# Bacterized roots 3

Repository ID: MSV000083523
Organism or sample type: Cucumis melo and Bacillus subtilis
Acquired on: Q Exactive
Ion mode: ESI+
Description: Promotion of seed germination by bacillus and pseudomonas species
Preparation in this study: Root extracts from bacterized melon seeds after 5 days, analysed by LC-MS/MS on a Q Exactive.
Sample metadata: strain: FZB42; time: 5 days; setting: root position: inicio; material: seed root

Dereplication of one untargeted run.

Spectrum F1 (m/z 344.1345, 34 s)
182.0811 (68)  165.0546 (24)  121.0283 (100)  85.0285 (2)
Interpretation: Composition C15H22NO8+; not identified further. Estimated probability 0.99.
Assigned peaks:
- 121.0283: C7H5O2+
- 165.0546: C9H9O3+
- 182.0811: C9H12NO3+

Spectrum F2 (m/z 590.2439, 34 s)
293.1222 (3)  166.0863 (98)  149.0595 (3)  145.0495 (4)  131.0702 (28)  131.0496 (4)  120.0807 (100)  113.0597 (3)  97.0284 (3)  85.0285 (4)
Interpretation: Composition C26H40NO14+; not identified further. Estimated probability 0.99.
Assigned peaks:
- 85.0285: C4H5O2+
- 120.0807: C8H10N+
- 131.0702: C6H11O3+
- 145.0495: C6H9O4+
- 166.0863: C9H12NO2+

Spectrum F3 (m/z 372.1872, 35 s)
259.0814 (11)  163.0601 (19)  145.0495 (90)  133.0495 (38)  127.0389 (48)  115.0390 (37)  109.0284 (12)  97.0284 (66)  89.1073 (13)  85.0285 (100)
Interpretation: Ion C14H30NO10+, likely [M+NH4]+ of C14H26O10; structure open. Estimated probability 0.94.
Assigned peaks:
- 85.0285: C4H5O2+
- 97.0284: C5H5O2+
- 109.0284: C6H5O2+
- 115.0390: C5H7O3+
- 127.0389: C6H7O3+
- 133.0495: C5H9O4+
- 145.0495: C6H9O4+
- 163.0601: C6H11O5+
- 259.0814: C11H15O7+
Ranked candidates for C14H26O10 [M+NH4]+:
- CCCOC1OC(COC2OCC(O)C(O)C2O)C(O)C(O)C1O 0.17
- CC(C)OC1OC(COC2OCC(O)C(O)C2O)C(O)C(O)C1O 0.04
- CC(C)OC1OC(COC2OCC(O)(CO)C2O)C(O)C(O)C1O 0.03
- none of these 0.76

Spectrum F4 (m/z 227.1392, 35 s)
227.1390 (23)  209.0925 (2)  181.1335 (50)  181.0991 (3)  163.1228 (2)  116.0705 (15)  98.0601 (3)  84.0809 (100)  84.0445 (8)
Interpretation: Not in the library, but it fragments like gamma-L-Glutamyl-L-pipecolic acid (NC(CCC(=O)N1CCCCC1C(=O)O)C(=O)O) offset by -31.9898 = -O2. That gives C11H18N2O3 ([M+H]+). Treat the relationship as a lead only.
Assigned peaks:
- 84.0445: C4H6NO+
- 84.0809: C5H10N+
- 98.0601: C5H8NO+
- 116.0705: C5H10NO2+
- 163.1228: C10H15N2+ (CH2O2 + H2O lost)
- 181.1335: C10H17N2O+ (CH2O2 lost)
- 227.1390: precursor

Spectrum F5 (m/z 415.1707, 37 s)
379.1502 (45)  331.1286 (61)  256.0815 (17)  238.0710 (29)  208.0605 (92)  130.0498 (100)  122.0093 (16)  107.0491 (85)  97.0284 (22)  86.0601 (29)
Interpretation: Ion C18H27N2O9+, likely [M+H]+ of C18H26N2O9; structure open. Estimated probability 0.96.
Assigned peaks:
- 86.0601: C4H8NO+
- 97.0284: C5H5O2+
- 107.0491: C7H7O+
- 122.0093: C2H4NO5+
- 130.0498: C5H8NO3+
- 208.0605: C10H10NO4+
- 238.0710: C11H12NO5+
- 256.0815: C11H14NO6+
- 331.1286: C17H19N2O5+ (CH8O4 lost)
- 379.1502: C18H23N2O7+ (2 H2O lost)

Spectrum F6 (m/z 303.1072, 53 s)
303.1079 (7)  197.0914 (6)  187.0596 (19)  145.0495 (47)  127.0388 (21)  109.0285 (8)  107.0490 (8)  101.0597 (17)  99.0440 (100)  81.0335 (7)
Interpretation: Composition C13H19O8+; not identified further. Estimated probability 0.98.
Assigned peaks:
- 81.0335: C5H5O+
- 99.0440: C5H7O2+
- 101.0597: C5H9O2+
- 107.0490: C7H7O+
- 109.0285: C6H5O2+
- 127.0388: C6H7O3+
- 145.0495: C6H9O4+
- 187.0596: C8H11O5+
- 303.1079: precursor

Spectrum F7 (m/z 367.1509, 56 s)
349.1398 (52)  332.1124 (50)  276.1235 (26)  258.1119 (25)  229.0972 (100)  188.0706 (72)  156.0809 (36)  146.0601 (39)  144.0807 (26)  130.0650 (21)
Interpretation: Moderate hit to 1-beta-D-Glucopyranosyl-L-tryptophan, NC(Cc1cn(C2OC(CO)C(O)C(O)C2O)c2ccccc12)C(=O)O; C17H22N2O7 as [M+H]+. The formula is firmer than the structure.
Assigned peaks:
- 130.0650: C9H8N+
- 144.0807: C10H10N+
- 146.0601: C9H8NO+
- 156.0809: C11H10N+
- 188.0706: C11H10NO2+
- 229.0972: C13H13N2O2+
- 258.1119: C15H16NO3+
- 276.1235: C15H18NO4+ (C2H5NO3 lost)
- 332.1124: C17H18NO6+ (H2O + NH3 lost)

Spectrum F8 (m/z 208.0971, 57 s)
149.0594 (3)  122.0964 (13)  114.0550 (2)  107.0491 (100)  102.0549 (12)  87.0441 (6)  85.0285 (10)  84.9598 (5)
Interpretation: Ion C11H14NO3+, likely [M+H]+ of C11H13NO3; structure open. Estimated probability 0.90.
Assigned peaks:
- 85.0285: C4H5O2+
- 87.0441: C4H7O2+
- 102.0549: C4H8NO2+
- 107.0491: C7H7O+
- 122.0964: C8H12N+ (C3H2O3 lost)
Ranked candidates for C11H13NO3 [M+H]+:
- N-[(4-hydroxyphenyl)methyl]-3-oxobutanamide, CC(=O)CC(=O)NCc1ccc(O)cc1 0.19
- none of these 0.81

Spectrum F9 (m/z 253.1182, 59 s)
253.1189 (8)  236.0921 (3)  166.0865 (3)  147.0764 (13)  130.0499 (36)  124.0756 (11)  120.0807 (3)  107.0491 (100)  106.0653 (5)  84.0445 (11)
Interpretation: Level 3: related to the [M+CH3CN+H]+ ion of Madurastatin B2, O=C(NC(CO)C(=O)O)c1ccccc1O, with +H2 -O (-13.9793 Da). Ion C12H17N2O4+, neutral C10H13NO4. Suggests a carbonyl reduced to CH2. The scaffold is a hypothesis.
Assigned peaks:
- 84.0445: C4H6NO+
- 107.0491: C7H7O+
- 124.0756: C7H10NO+
- 130.0499: C5H8NO3+
- 147.0764: C5H11N2O3+
- 253.1189: precursor

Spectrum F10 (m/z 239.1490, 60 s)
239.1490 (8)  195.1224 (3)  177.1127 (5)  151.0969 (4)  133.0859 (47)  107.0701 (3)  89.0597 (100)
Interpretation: Composition C10H23O6+; not identified further. Estimated probability 1.00.
Assigned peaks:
- 89.0597: C4H9O2+
- 133.0859: C6H13O3+
- 177.1127: C8H17O4+ (C2H6O2 lost)
- 239.1490: precursor

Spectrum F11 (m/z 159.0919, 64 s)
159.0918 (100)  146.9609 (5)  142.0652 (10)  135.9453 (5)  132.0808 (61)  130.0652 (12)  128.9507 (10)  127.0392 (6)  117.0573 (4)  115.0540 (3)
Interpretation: Composition C10H11N2+; not identified further. Estimated probability 1.00.
Assigned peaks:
- 115.0540: C9H7+ (CH4N2 lost)
- 130.0652: C9H8N+ (CH3N lost)
- 132.0808: C9H10N+ (HCN lost)
- 142.0652: C10H8N+ (NH3 lost)
- 159.0918: precursor

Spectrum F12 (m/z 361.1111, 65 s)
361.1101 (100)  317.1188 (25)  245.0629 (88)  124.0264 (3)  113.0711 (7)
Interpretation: Ion C13H22NaO10+, likely [M+Na]+ of C13H22O10; structure open. Another ion of the same compound would help confirm this. Estimated probability 0.92.
Assigned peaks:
- 245.0629: C8H14NaO7+
- 361.1101: precursor

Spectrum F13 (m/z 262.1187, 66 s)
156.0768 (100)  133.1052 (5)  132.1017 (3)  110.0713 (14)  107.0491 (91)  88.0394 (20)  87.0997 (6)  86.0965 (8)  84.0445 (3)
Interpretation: Ion C13H16N3O3+, likely [M+H]+ of C13H15N3O3; structure open. Likely class: Carboxylic acids and derivatives. Estimated probability 0.99.
Assigned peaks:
- 86.0965: C5H12N+
- 88.0394: C3H6NO2+
- 107.0491: C7H7O+
- 110.0713: C5H8N3+
- 156.0768: C6H10N3O2+

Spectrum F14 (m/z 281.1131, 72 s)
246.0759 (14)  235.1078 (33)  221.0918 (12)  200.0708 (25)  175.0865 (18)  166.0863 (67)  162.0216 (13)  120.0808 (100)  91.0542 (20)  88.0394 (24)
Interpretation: Asp-Phe, C13H16N2O5, [M+H]+, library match (level 2). SMILES NC(CC(=O)O)C(O)=NC(Cc1ccccc1)C(=O)O.
Assigned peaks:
- 88.0394: C3H6NO2+
- 91.0542: C7H7+ benzyl/tropylium
- 120.0808: C8H10N+ phenylalanine immonium
- 166.0863: C9H12NO2+
- 175.0865: C10H11N2O+
- 200.0708: C12H10NO2+ (CH7NO3 lost)
- 221.0918: C11H13N2O3+ from *C(N)C(O)=NC(Cc1ccccc1)C(=O)O
- 235.1078: C12H15N2O3+ (CH2O2 lost)
- 246.0759: C13H12NO4+ (H2O + NH3 lost)

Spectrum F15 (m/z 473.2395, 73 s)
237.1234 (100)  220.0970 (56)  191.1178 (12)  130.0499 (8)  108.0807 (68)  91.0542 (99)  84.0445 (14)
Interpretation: Composition C24H33N4O6+; not identified further. Estimated probability 0.99.
Assigned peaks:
- 84.0445: C4H6NO+
- 91.0542: C7H7+
- 108.0807: C7H10N+
- 130.0499: C5H8NO3+
- 191.1178: C11H15N2O+
- 220.0970: C12H14NO3+
- 237.1234: C12H17N2O3+

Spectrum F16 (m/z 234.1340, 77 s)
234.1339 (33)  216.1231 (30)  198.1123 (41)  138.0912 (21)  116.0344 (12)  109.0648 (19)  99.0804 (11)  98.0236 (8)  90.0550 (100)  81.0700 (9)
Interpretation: Ion C10H20NO5+, likely [M+H]+ of C10H19NO5; structure open. Estimated probability 1.00.
Assigned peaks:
- 81.0700: C6H9+
- 90.0550: C3H8NO2+
- 98.0236: C4H4NO2+
- 99.0804: C6H11O+
- 109.0648: C7H9O+
- 116.0344: C4H6NO3+
- 138.0912: C8H12NO+ (C2H8O4 lost)
- 198.1123: C10H16NO3+ (2 H2O lost)
- 216.1231: C10H18NO4+ (H2O lost)
- 234.1339: precursor
Ranked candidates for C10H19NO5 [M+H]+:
- CC(O)C(C)(C)C(O)C(=O)NCCC(=O)O 0.20
- CCC(C)(CO)C(O)C(=O)NCCC(=O)O (in silico) 0.10
- CC(C)(CCO)C(O)C(=O)NCCC(=O)O 0.03
- none of these 0.67

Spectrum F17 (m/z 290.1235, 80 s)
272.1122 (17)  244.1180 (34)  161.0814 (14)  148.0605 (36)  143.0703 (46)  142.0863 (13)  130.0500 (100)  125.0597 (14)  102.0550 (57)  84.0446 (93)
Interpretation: Ion C12H20NO7+, likely [M+H]+ of C12H19NO7; structure open. Estimated probability 1.00.
Assigned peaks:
- 84.0446: C4H6NO+
- 102.0550: C4H8NO2+
- 125.0597: C7H9O2+
- 130.0500: C5H8NO3+
- 142.0863: C7H12NO2+
- 143.0703: C7H11O3+
- 148.0605: C5H10NO4+
- 161.0814: C7H13O4+
- 244.1180: C11H18NO5+ (CH2O2 lost)
- 272.1122: C12H18NO6+ (H2O lost)
Ranked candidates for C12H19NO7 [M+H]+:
- O=C(O)CCCCCC(=O)NC(CCC(=O)O)C(=O)O (in silico) 0.21
- none of these 0.79

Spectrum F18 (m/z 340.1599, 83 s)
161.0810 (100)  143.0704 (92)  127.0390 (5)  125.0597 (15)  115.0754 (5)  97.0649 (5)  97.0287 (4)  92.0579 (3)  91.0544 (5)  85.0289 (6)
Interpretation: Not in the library, but it fragments like Glycan Chitobiose (NC1C(OC2C(CO)OC(O)C(N)C2O)OC(CO)C(O)C1O) offset by -0.9952 = +CH -N. That gives C13H25NO9 ([M+H]+). The link is tentative.
Assigned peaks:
- 115.0754: C6H11O2+
- 125.0597: C7H9O2+
- 127.0390: C6H7O3+
- 143.0704: C7H11O3+
- 161.0810: C7H13O4+

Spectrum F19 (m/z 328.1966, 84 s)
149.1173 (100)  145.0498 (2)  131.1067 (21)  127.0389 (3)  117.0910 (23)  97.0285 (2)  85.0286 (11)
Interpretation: Ion C13H30NO8+, likely [M+NH4]+ of C13H26O8; structure open. Estimated probability 0.99.
Assigned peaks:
- 85.0286: C4H5O2+
- 117.0910: C6H13O2+
- 131.1067: C7H15O2+
- 149.1173: C7H17O3+

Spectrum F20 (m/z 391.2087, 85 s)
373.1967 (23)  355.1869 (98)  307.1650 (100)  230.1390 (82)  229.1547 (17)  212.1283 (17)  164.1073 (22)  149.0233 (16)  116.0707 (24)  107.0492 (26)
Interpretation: Ion C17H31N2O8+, likely [M+H]+ of C17H30N2O8; structure open. Estimated probability 0.98.
Assigned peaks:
- 107.0492: C7H7O+
- 116.0707: C5H10NO2+
- 149.0233: C8H5O3+
- 164.1073: C10H14NO+
- 212.1283: C11H18NO3+
- 229.1547: C11H21N2O3+
- 230.1390: C11H20NO4+
- 307.1650: C16H23N2O4+ (CH8O4 lost)
- 355.1869: C17H27N2O6+ (2 H2O lost)
- 373.1967: C17H29N2O7+ (H2O lost)
Ranked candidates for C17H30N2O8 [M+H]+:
- CC(C)CC(NCC(=O)C(O)C(O)C(O)CO)C(=O)N1CCCC1C(=O)O (in silico) 0.15
- none of these 0.85

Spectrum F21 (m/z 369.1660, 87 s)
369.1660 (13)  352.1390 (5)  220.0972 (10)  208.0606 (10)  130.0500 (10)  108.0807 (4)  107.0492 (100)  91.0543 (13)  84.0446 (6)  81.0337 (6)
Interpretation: Ion C17H25N2O7+, likely [M+H]+ of C17H24N2O7; structure open. Estimated probability 0.86.
Assigned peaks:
- 81.0337: C5H5O+
- 84.0446: C4H6NO+
- 91.0543: C7H7+
- 107.0492: C7H7O+
- 130.0500: C5H8NO3+
- 208.0606: C10H10NO4+
- 220.0972: C12H14NO3+
- 352.1390: C17H22NO7+ (NH3 lost)
- 369.1660: precursor

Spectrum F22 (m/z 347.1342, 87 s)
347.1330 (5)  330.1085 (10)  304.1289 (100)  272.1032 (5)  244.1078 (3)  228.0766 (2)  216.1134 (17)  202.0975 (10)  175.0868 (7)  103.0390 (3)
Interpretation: Composition C16H19N4O5+; not identified further. Estimated probability 0.99.
Assigned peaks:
- 175.0868: C10H11N2O+
- 202.0975: C11H12N3O+
- 216.1134: C12H14N3O+
- 272.1032: C14H14N3O3+ (C2H5NO2 lost)
- 304.1289: C15H18N3O4+ (HNCO lost)
- 330.1085: C16H16N3O5+ (NH3 lost)
- 347.1330: precursor

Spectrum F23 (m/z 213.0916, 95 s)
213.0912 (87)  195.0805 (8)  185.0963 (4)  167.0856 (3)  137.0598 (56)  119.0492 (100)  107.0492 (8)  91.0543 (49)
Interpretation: Composition C14H13O2+; not identified further. Estimated probability 1.00.
Assigned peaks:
- 91.0543: C7H7+
- 107.0492: C7H7O+
- 119.0492: C8H7O+ (C6H6O lost)
- 137.0598: C8H9O2+ (C6H4 lost)
- 195.0805: C14H11O+ (H2O lost)
- 213.0912: precursor

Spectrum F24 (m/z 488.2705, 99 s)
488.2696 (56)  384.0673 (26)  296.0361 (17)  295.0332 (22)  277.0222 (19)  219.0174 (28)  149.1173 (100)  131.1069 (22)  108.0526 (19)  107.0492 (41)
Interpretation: Composition C20H42NO12+; not identified further. Estimated probability 0.92.
Assigned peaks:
- 107.0492: C7H7O+
- 131.1069: C7H15O2+
- 149.1173: C7H17O3+
- 488.2696: precursor

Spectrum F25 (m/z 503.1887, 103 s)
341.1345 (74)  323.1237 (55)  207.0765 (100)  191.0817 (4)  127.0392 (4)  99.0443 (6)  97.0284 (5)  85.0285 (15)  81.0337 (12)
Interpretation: Ion C21H31N2O12+, likely [M+H]+ of C21H30N2O12; structure open. Estimated probability 0.94.
Assigned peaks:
- 81.0337: C5H5O+
- 85.0285: C4H5O2+
- 97.0284: C5H5O2+
- 99.0443: C5H7O2+
- 127.0392: C6H7O3+
- 191.0817: C10H11N2O2+
- 207.0765: C10H11N2O3+
- 323.1237: C15H19N2O6+
- 341.1345: C15H21N2O7+

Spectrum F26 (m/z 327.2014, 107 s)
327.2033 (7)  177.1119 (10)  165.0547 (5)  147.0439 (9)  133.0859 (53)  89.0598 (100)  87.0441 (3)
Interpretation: Composition C14H31O8+; not identified further. Estimated probability 1.00.
Assigned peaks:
- 89.0598: C4H9O2+
- 133.0859: C6H13O3+
- 147.0439: C9H7O2+
- 165.0547: C9H9O3+
- 177.1119: C8H17O4+
- 327.2033: precursor

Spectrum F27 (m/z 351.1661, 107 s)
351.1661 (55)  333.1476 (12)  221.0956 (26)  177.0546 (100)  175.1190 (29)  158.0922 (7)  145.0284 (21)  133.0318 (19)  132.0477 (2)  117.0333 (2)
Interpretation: Ion C16H23N4O5+, likely [M+H]+ of C16H22N4O5; structure open. Estimated probability 0.95.
Assigned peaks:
- 145.0284: C9H5O2+
- 158.0922: C6H12N3O2+
- 175.1190: C6H15N4O2+
- 177.0546: C10H9O3+
- 221.0956: C14H11N3+•
- 351.1661: precursor
Ranked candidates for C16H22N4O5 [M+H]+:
- COc1cc(C=CC(=O)NC(CCCNC(=N)N)C(=O)O)ccc1O (in silico) 0.20
- COc1ccc(C=CC(=O)NC(CCCN=C(N)N)C(=O)O)cc1O 0.06
- none of these 0.74

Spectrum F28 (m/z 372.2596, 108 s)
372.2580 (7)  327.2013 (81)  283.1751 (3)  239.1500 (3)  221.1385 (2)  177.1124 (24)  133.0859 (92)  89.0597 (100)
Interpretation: Ion C16H38NO8+, likely [M+NH4]+ of C16H34O8; structure open. Estimated probability 0.95.
Assigned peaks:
- 89.0597: C4H9O2+
- 133.0859: C6H13O3+
- 177.1124: C8H17O4+
- 327.2013: C14H31O8+ (C2H7N lost)
- 372.2580: precursor
Ranked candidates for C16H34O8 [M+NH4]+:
- CCOCCOCCOCCOCCOCCOCCOCCO 0.20
- none of these 0.80

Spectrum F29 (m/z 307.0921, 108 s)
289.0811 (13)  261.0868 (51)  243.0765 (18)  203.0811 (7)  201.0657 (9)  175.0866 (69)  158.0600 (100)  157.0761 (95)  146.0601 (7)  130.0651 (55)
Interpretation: Ion C14H15N2O6+, likely [M+H]+ of C14H14N2O6; structure open. Estimated probability 0.98.
Assigned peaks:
- 130.0651: C9H8N+
- 146.0601: C9H8NO+
- 157.0761: C10H9N2+
- 158.0600: C10H8NO+
- 175.0866: C10H11N2O+
- 201.0657: C11H9N2O2+
- 203.0811: C11H11N2O2+
- 243.0765: C13H11N2O3+ (CH2O2 + H2O lost)
- 261.0868: C13H13N2O4+ (CH2O2 lost)
- 289.0811: C14H13N2O5+ (H2O lost)

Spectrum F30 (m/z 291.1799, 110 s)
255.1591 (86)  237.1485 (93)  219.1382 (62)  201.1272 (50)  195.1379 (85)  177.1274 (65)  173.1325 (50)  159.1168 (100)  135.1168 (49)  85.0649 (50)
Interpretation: Ion C14H27O6+, likely [M+H]+ of C14H26O6; structure open. Estimated probability 0.96.
Assigned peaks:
- 85.0649: C5H9O+
- 135.1168: C10H15+
- 159.1168: C12H15+
- 173.1325: C13H17+
- 177.1274: C12H17O+
- 195.1379: C12H19O2+ (C2H8O4 lost)
- 201.1272: C14H17O+ (H10O5 lost)
- 219.1382: C14H19O2+ (H8O4 lost)
- 237.1485: C14H21O3+ (3 H2O lost)
- 255.1591: C14H23O4+ (2 H2O lost)

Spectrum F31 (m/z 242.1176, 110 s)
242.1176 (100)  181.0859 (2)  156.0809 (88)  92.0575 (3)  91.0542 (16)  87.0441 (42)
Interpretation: Ion C15H16NO2+, likely [M]+ of C15H16NO2; structure open. Likely class: Pyridines and derivatives. Estimated probability 0.88.
Assigned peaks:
- 87.0441: C4H7O2+
- 91.0542: C7H7+
- 156.0809: C11H10N+ (C4H6O2 lost)
- 242.1176: precursor
Ranked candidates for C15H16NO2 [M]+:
- O=C(O)CCC[n+]1ccc(-c2ccccc2)cc1 (in silico) 0.22
- none of these 0.78

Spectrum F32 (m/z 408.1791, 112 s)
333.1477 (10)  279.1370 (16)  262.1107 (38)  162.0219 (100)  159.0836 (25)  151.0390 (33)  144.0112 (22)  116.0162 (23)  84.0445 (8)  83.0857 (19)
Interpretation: Ion C16H30N3O7S+, likely [M+H]+ of C16H29N3O7S; structure open. Estimated probability 0.99.
Assigned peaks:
- 83.0857: C6H11+
- 84.0445: C4H6NO+
- 116.0162: C4H6NOS+
- 144.0112: C5H6NO2S+
- 151.0390: C8H7O3+
- 159.0836: C8H15OS+
- 162.0219: C5H8NO3S+
- 262.1107: C11H20NO4S+
- 279.1370: C11H23N2O4S+
- 333.1477: C14H25N2O5S+ (C2H5NO2 lost)
Ranked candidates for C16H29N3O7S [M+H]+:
- CCCC(CCO)SCC(NC(=O)CCC(N)C(=O)O)C(=O)NCC(=O)O 0.30
- none of these 0.70

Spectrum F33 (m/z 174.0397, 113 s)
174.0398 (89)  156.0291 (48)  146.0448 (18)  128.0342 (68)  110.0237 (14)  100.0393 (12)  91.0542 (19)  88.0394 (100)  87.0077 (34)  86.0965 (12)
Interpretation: Composition C6H8NO5+; not identified further. Estimated probability 1.00.
Assigned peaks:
- 87.0077: C3H3O3+ (C3H5NO2 lost)
- 88.0394: C3H6NO2+ (C3H2O3 lost)
- 100.0393: C4H6NO2+ (C2H2O3 lost)
- 110.0237: C5H4NO2+ (CH2O2 + H2O lost)
- 128.0342: C5H6NO3+ (CH2O2 lost)
- 146.0448: C5H8NO4+ (CO lost)
- 156.0291: C6H6NO4+ (H2O lost)
- 174.0398: precursor

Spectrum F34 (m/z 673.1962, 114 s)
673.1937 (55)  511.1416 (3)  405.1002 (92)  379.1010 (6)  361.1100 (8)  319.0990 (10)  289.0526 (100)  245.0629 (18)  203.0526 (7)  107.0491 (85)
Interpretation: Ion C27H38NaO18+, likely [M+Na]+ of C27H38O18; structure open. Estimated probability 0.93.
Assigned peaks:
- 107.0491: C7H7O+
- 203.0526: C6H12NaO6+
- 245.0629: C8H14NaO7+
- 289.0526: C9H14NaO9+
- 319.0990: C11H20NaO9+
- 361.1100: C13H22NaO10+
- 405.1002: C14H22NaO12+
- 673.1937: precursor

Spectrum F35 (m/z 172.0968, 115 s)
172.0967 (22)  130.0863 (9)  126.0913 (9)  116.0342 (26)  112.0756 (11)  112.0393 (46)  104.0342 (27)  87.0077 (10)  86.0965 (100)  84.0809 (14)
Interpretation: Composition C8H14NO3+; not identified further. May be an in-source fragment. Estimated probability 1.00.
Assigned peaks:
- 84.0809: C5H10N+ (C3H4O3 lost)
- 86.0965: C5H12N+ (C3H2O3 lost)
- 87.0077: C3H3O3+ (C5H11N lost)
- 104.0342: C3H6NO3+ (C5H8 lost)
- 112.0393: C5H6NO2+ (C3H8O lost)
- 112.0756: C6H10NO+ (C2H4O2 lost)
- 116.0342: C4H6NO3+ (C4H8 lost)
- 126.0913: C7H12NO+ (CH2O2 lost)
- 130.0863: C6H12NO2+ (C2H2O lost)
- 172.0967: precursor

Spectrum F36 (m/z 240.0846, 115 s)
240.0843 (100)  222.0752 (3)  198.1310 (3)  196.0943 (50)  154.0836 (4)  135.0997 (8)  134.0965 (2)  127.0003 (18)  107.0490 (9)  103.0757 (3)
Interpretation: Ion C9H15NNaO5+, likely [M+Na]+ of C9H15NO5; structure open. Estimated probability 0.96.
Assigned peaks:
- 103.0757: C5H11O2+
- 107.0490: C7H7O+
- 127.0003: C3H4NaO4+
- 154.0836: C6H13NNaO2+ (C3H2O3 lost)
- 196.0943: C8H15NNaO3+ (CO2 lost)
- 240.0843: precursor
Ranked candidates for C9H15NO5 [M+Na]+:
- 2-[(2-carboxyacetyl)amino]-3-methylpentanoic acid, CCC(C)C(NC(=O)CC(=O)O)C(=O)O (in silico) 0.09
- 2-[(2-carboxyacetyl)amino]-4-methylpentanoic acid, CC(C)CC(NC(=O)CC(=O)O)C(=O)O (in silico) 0.07
- none of these 0.84

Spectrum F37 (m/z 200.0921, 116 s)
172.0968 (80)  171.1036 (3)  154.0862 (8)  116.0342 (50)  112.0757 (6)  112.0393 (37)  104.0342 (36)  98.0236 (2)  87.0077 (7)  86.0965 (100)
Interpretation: Composition C9H14NO4+; not identified further. Estimated probability 1.00.
Assigned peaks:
- 86.0965: C5H12N+
- 87.0077: C3H3O3+
- 104.0342: C3H6NO3+ (C6H8O lost)
- 112.0393: C5H6NO2+ (C4H8O2 lost)
- 112.0757: C6H10NO+ (C3H4O3 lost)
- 116.0342: C4H6NO3+ (C5H8O lost)
- 154.0862: C8H12NO2+ (CH2O2 lost)
- 172.0968: C8H14NO3+ (CO lost)

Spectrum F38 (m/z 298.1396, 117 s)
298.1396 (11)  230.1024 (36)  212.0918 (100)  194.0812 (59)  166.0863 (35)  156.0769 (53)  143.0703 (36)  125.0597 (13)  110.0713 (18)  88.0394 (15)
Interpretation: Level 4: C13H19N3O5 | [M+H]+.
Assigned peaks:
- 88.0394: C3H6NO2+
- 110.0713: C5H8N3+
- 125.0597: C7H9O2+
- 143.0703: C7H11O3+
- 156.0769: C6H10N3O2+
- 166.0863: C9H12NO2+
- 194.0812: C10H12NO3+
- 212.0918: C10H14NO4+ (C3H6N2O lost)
- 230.1024: C10H16NO5+ (C3H4N2 lost)
- 298.1396: precursor
